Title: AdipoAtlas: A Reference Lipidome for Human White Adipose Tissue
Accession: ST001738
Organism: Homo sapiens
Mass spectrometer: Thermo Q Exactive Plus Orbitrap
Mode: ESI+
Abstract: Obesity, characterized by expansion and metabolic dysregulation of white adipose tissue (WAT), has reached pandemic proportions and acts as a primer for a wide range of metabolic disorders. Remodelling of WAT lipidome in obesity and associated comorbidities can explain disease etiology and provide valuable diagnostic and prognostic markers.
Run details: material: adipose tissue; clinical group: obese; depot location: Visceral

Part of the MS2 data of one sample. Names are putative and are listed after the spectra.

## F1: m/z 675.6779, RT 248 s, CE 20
m/z 338.3419 | RelativeIntensity 1.00 | ann C22H44NO+
m/z 59.0501 | RelativeIntensity 0.26 | ann C3H7O+
m/z 321.3157 | RelativeIntensity 0.23 | ann C22H41O+
m/z 117.0915 | RelativeIntensity 0.17 | ann C6H13O2+
m/z 175.1331 | RelativeIntensity 0.11
m/z 303.3047 | RelativeIntensity 0.10 | ann C22H39+
m/z 233.1750 | RelativeIntensity 0.08
m/z 115.0758 | RelativeIntensity 0.06 | ann C6H11O2+
m/z 57.0345 | RelativeIntensity 0.05 | ann C3H5O+
## F2: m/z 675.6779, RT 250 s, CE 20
m/z 338.3420 | RelativeIntensity 1.00 | ann C22H44NO+
m/z 59.0501 | RelativeIntensity 0.27 | ann C3H7O+
m/z 321.3156 | RelativeIntensity 0.22 | ann C22H41O+
m/z 117.0914 | RelativeIntensity 0.17 | ann C6H13O2+
m/z 303.3049 | RelativeIntensity 0.11 | ann C22H39+
m/z 175.1332 | RelativeIntensity 0.10
m/z 233.1750 | RelativeIntensity 0.08
m/z 115.0757 | RelativeIntensity 0.06 | ann C6H11O2+
m/z 57.0345 | RelativeIntensity 0.06 | ann C3H5O+
## F3: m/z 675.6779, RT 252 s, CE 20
m/z 338.3419 | RelativeIntensity 1.00 | ann C22H44NO+
m/z 59.0501 | RelativeIntensity 0.31 | ann C3H7O+
m/z 321.3155 | RelativeIntensity 0.23 | ann C22H41O+
m/z 117.0914 | RelativeIntensity 0.19 | ann C6H13O2+
m/z 175.1329 | RelativeIntensity 0.10
m/z 303.3045 | RelativeIntensity 0.09 | ann C22H39+
m/z 233.1748 | RelativeIntensity 0.08
m/z 115.0758 | RelativeIntensity 0.06 | ann C6H11O2+
m/z 57.0344 | RelativeIntensity 0.06 | ann C3H5O+
m/z 184.0734 | RelativeIntensity 0.05
## F4: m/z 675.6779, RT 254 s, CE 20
m/z 338.3419 | RelativeIntensity 1.00 | ann C22H44NO+
m/z 59.0501 | RelativeIntensity 0.34 | ann C3H7O+
m/z 321.3156 | RelativeIntensity 0.22 | ann C22H41O+
m/z 117.0914 | RelativeIntensity 0.19 | ann C6H13O2+
m/z 175.1331 | RelativeIntensity 0.15
m/z 303.3047 | RelativeIntensity 0.09 | ann C22H39+
m/z 115.0757 | RelativeIntensity 0.08 | ann C6H11O2+
m/z 184.0737 | RelativeIntensity 0.08
m/z 233.1749 | RelativeIntensity 0.07
m/z 57.0344 | RelativeIntensity 0.07 | ann C3H5O+
## F5: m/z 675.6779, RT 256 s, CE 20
m/z 338.3419 | RelativeIntensity 1.00 | ann C22H44NO+
m/z 59.0501 | RelativeIntensity 0.31 | ann C3H7O+
m/z 321.3154 | RelativeIntensity 0.22 | ann C22H41O+
m/z 117.0914 | RelativeIntensity 0.18 | ann C6H13O2+
m/z 175.1331 | RelativeIntensity 0.10
m/z 303.3051 | RelativeIntensity 0.08 | ann C22H39+
m/z 233.1748 | RelativeIntensity 0.06
m/z 184.0735 | RelativeIntensity 0.06
m/z 115.0757 | RelativeIntensity 0.05 | ann C6H11O2+
m/z 57.0345 | RelativeIntensity 0.05 | ann C3H5O+
## F6: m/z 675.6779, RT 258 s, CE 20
m/z 338.3419 | RelativeIntensity 1.00 | ann C22H44NO+
m/z 321.3154 | RelativeIntensity 0.24 | ann C22H41O+
m/z 59.0501 | RelativeIntensity 0.19 | ann C3H7O+
m/z 117.0914 | RelativeIntensity 0.10 | ann C6H13O2+
m/z 303.3048 | RelativeIntensity 0.09 | ann C22H39+
m/z 175.1331 | RelativeIntensity 0.07
m/z 184.0737 | RelativeIntensity 0.05
m/z 233.1751 | RelativeIntensity 0.05
## F7: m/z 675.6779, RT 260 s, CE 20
m/z 338.3419 | RelativeIntensity 1.00 | ann C22H44NO+
m/z 321.3155 | RelativeIntensity 0.23 | ann C22H41O+
m/z 303.3048 | RelativeIntensity 0.09 | ann C22H39+
m/z 59.0501 | RelativeIntensity 0.06 | ann C3H7O+
## F8: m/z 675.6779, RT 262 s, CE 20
m/z 338.3419 | RelativeIntensity 1.00 | ann C22H44NO+
m/z 321.3154 | RelativeIntensity 0.23 | ann C22H41O+
m/z 303.3047 | RelativeIntensity 0.09 | ann C22H39+
m/z 59.0501 | RelativeIntensity 0.05 | ann C3H7O+
## F9: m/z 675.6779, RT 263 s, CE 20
m/z 338.3419 | RelativeIntensity 1.00 | ann C22H44NO+
m/z 321.3153 | RelativeIntensity 0.22 | ann C22H41O+
m/z 303.3047 | RelativeIntensity 0.09 | ann C22H39+
m/z 59.0501 | RelativeIntensity 0.07 | ann C3H7O+
m/z 117.0914 | RelativeIntensity 0.05 | ann C6H13O2+
m/z 184.0734 | RelativeIntensity 0.05
## F10: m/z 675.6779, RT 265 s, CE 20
m/z 338.3419 | RelativeIntensity 1.00 | ann C22H44NO+
m/z 321.3155 | RelativeIntensity 0.23 | ann C22H41O+
m/z 59.0501 | RelativeIntensity 0.20 | ann C3H7O+
m/z 184.0735 | RelativeIntensity 0.14
m/z 117.0914 | RelativeIntensity 0.14 | ann C6H13O2+
m/z 303.3047 | RelativeIntensity 0.12 | ann C22H39+
m/z 175.1330 | RelativeIntensity 0.06
m/z 233.1752 | RelativeIntensity 0.05
m/z 115.0757 | RelativeIntensity 0.04 | ann C6H11O2+
## F11: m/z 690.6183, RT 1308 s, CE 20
m/z 369.3519 | RelativeIntensity 1.00 | ann C27H45+
m/z 394.3512 | RelativeIntensity 0.53
m/z 59.0501 | RelativeIntensity 0.47 | ann C3H7O+
m/z 129.1026 | RelativeIntensity 0.43
m/z 393.3481 | RelativeIntensity 0.43 | ann C29H45+
m/z 117.0912 | RelativeIntensity 0.27 | ann C6H13O2+
m/z 412.3609 | RelativeIntensity 0.27 | ann C28H46NO+
m/z 175.1340 | RelativeIntensity 0.16
m/z 233.1753 | RelativeIntensity 0.14
m/z 115.0757 | RelativeIntensity 0.14 | ann C6H11O2+
m/z 411.3582 | RelativeIntensity 0.12 | ann C29H47O+
m/z 171.1381 | RelativeIntensity 0.09 | ann C10H19O2+
m/z 57.0344 | RelativeIntensity 0.09 | ann C3H5O+
m/z 161.1327 | RelativeIntensity 0.09 | ann C12H17+
m/z 147.1169 | RelativeIntensity 0.08 | ann C11H15+
m/z 73.0292 | RelativeIntensity 0.07 | ann C3H5O2+
m/z 87.0449 | RelativeIntensity 0.06 | ann C4H7O2+
m/z 130.1054 | RelativeIntensity 0.06
m/z 369.3054 | RelativeIntensity 0.05
m/z 133.0865 | RelativeIntensity 0.05
m/z 177.1129 | RelativeIntensity 0.05
m/z 81.0708 | RelativeIntensity 0.05 | ann C6H9+
## F12: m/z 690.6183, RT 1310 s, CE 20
m/z 369.3516 | RelativeIntensity 1.00 | ann C27H45+
m/z 394.3506 | RelativeIntensity 0.84 | ann C28H44N+
m/z 59.0501 | RelativeIntensity 0.65 | ann C3H7O+
m/z 129.1024 | RelativeIntensity 0.50
m/z 393.3469 | RelativeIntensity 0.49
m/z 412.3620 | RelativeIntensity 0.33
m/z 117.0915 | RelativeIntensity 0.32 | ann C6H13O2+
m/z 411.3581 | RelativeIntensity 0.28 | ann C29H47O+
m/z 175.1330 | RelativeIntensity 0.22
m/z 171.1381 | RelativeIntensity 0.19 | ann C10H19O2+
m/z 233.1752 | RelativeIntensity 0.15
m/z 115.0758 | RelativeIntensity 0.13 | ann C6H11O2+
m/z 101.0968 | RelativeIntensity 0.13 | ann C6H13O+
m/z 57.0344 | RelativeIntensity 0.09 | ann C3H5O+
m/z 89.0604 | RelativeIntensity 0.09
m/z 87.0448 | RelativeIntensity 0.09 | ann C4H7O2+
m/z 376.3408 | RelativeIntensity 0.08
m/z 175.1471 | RelativeIntensity 0.08 | ann C13H19+
m/z 157.1229 | RelativeIntensity 0.06
m/z 133.0860 | RelativeIntensity 0.06
m/z 161.1329 | RelativeIntensity 0.06 | ann C12H17+
m/z 583.4976 | RelativeIntensity 0.06
## F13: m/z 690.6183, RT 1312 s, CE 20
m/z 369.3519 | RelativeIntensity 1.00 | ann C27H45+
m/z 394.3512 | RelativeIntensity 0.75
m/z 59.0501 | RelativeIntensity 0.74 | ann C3H7O+
m/z 129.1025 | RelativeIntensity 0.59
m/z 393.3484 | RelativeIntensity 0.57 | ann C29H45+
m/z 117.0914 | RelativeIntensity 0.45 | ann C6H13O2+
m/z 411.3583 | RelativeIntensity 0.32 | ann C29H47O+
m/z 412.3618 | RelativeIntensity 0.29
m/z 115.0760 | RelativeIntensity 0.23 | ann C6H11O2+
m/z 233.1751 | RelativeIntensity 0.21
m/z 171.1382 | RelativeIntensity 0.20 | ann C10H19O2+
m/z 175.1329 | RelativeIntensity 0.18
m/z 57.0345 | RelativeIntensity 0.16 | ann C3H5O+
m/z 133.0862 | RelativeIntensity 0.11
m/z 87.0450 | RelativeIntensity 0.11 | ann C4H7O2+
m/z 147.1167 | RelativeIntensity 0.10 | ann C11H15+
m/z 73.0292 | RelativeIntensity 0.10 | ann C3H5O2+
m/z 690.6252 | RelativeIntensity 0.10 | ann C47H80NO2+ precursor
m/z 101.0967 | RelativeIntensity 0.10 | ann C6H13O+
m/z 89.0605 | RelativeIntensity 0.09
m/z 151.1483 | RelativeIntensity 0.07 | ann C11H19+
m/z 130.1058 | RelativeIntensity 0.07
## F14: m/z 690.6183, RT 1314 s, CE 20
m/z 369.3519 | RelativeIntensity 1.00 | ann C27H45+
m/z 394.3507 | RelativeIntensity 0.92 | ann C28H44N+
m/z 59.0501 | RelativeIntensity 0.67 | ann C3H7O+
m/z 129.1024 | RelativeIntensity 0.64
m/z 393.3476 | RelativeIntensity 0.64
m/z 117.0912 | RelativeIntensity 0.47 | ann C6H13O2+
m/z 412.3615 | RelativeIntensity 0.45
m/z 411.3595 | RelativeIntensity 0.34 | ann C29H47O+
m/z 171.1378 | RelativeIntensity 0.24 | ann C10H19O2+
m/z 233.1751 | RelativeIntensity 0.24
m/z 115.0756 | RelativeIntensity 0.23 | ann C6H11O2+
m/z 175.1326 | RelativeIntensity 0.22
m/z 87.0448 | RelativeIntensity 0.15 | ann C4H7O2+
m/z 133.0858 | RelativeIntensity 0.14
m/z 57.0346 | RelativeIntensity 0.11 | ann C3H5O+
m/z 73.0291 | RelativeIntensity 0.09 | ann C3H5O2+
m/z 376.3386 | RelativeIntensity 0.09
m/z 89.0606 | RelativeIntensity 0.08
m/z 175.1474 | RelativeIntensity 0.08 | ann C13H19+
m/z 690.6152 | RelativeIntensity 0.08 | ann C47H80NO2+ precursor
m/z 155.0807 | RelativeIntensity 0.07
m/z 631.9620 | RelativeIntensity 0.07
## F15: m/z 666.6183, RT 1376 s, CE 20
m/z 369.3523 | RelativeIntensity 1.00 | ann C27H45+
m/z 59.0501 | RelativeIntensity 0.88 | ann C3H7O+
m/z 554.3397 | RelativeIntensity 0.76
m/z 610.4005 | RelativeIntensity 0.75
m/z 117.0913 | RelativeIntensity 0.66 | ann C6H13O2+
m/z 553.3328 | RelativeIntensity 0.44
m/z 367.2849 | RelativeIntensity 0.40
m/z 175.1329 | RelativeIntensity 0.31
m/z 498.2738 | RelativeIntensity 0.26
m/z 609.3976 | RelativeIntensity 0.23
m/z 233.1754 | RelativeIntensity 0.20
m/z 497.2701 | RelativeIntensity 0.17
m/z 115.0759 | RelativeIntensity 0.12 | ann C6H11O2+
m/z 135.1171 | RelativeIntensity 0.11 | ann C10H15+
m/z 118.0952 | RelativeIntensity 0.09
m/z 161.1320 | RelativeIntensity 0.09 | ann C12H17+
m/z 87.0446 | RelativeIntensity 0.09 | ann C4H7O2+
m/z 147.1175 | RelativeIntensity 0.09 | ann C11H15+
m/z 392.3799 | RelativeIntensity 0.08
m/z 175.1473 | RelativeIntensity 0.08 | ann C13H19+
m/z 137.1060 | RelativeIntensity 0.07
m/z 247.2433 | RelativeIntensity 0.07 | ann C18H31+

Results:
F1 (675.6779): Ion formula C44H87N2O2+; adduct and structure open.
F2 (675.6779): Ion formula C44H87N2O2+; adduct and structure open.
F3 (675.6779): Ion formula C44H87N2O2+; adduct and structure open.
F4 (675.6779): Ion formula C44H87N2O2+; adduct and structure open.
F5 (675.6779): Ion formula C44H87N2O2+; adduct and structure open.
F6 (675.6779): Ion formula C44H87N2O2+; adduct and structure open.
F7 (675.6779): Ion formula C44H87N2O2+; adduct and structure open.
F8 (675.6779): Ion formula C44H87N2O2+; adduct and structure open.
F9 (675.6779): Ion formula C44H87N2O2+; adduct and structure open.
F10 (675.6779): Ion formula C44H87N2O2+; adduct and structure open.
F11 (690.6183): Ion formula C47H80NO2+; adduct and structure open.
F12 (690.6183): Ion formula C47H80NO2+; adduct and structure open. Likely class: Steroids and steroid derivatives.
F13 (690.6183): Ion formula C47H80NO2+; adduct and structure open.
F14 (690.6183): Ion formula C47H80NO2+; adduct and structure open. Likely class: Steroids and steroid derivatives.
F15 (666.6183): Ion formula C45H80NO2+; adduct and structure open.
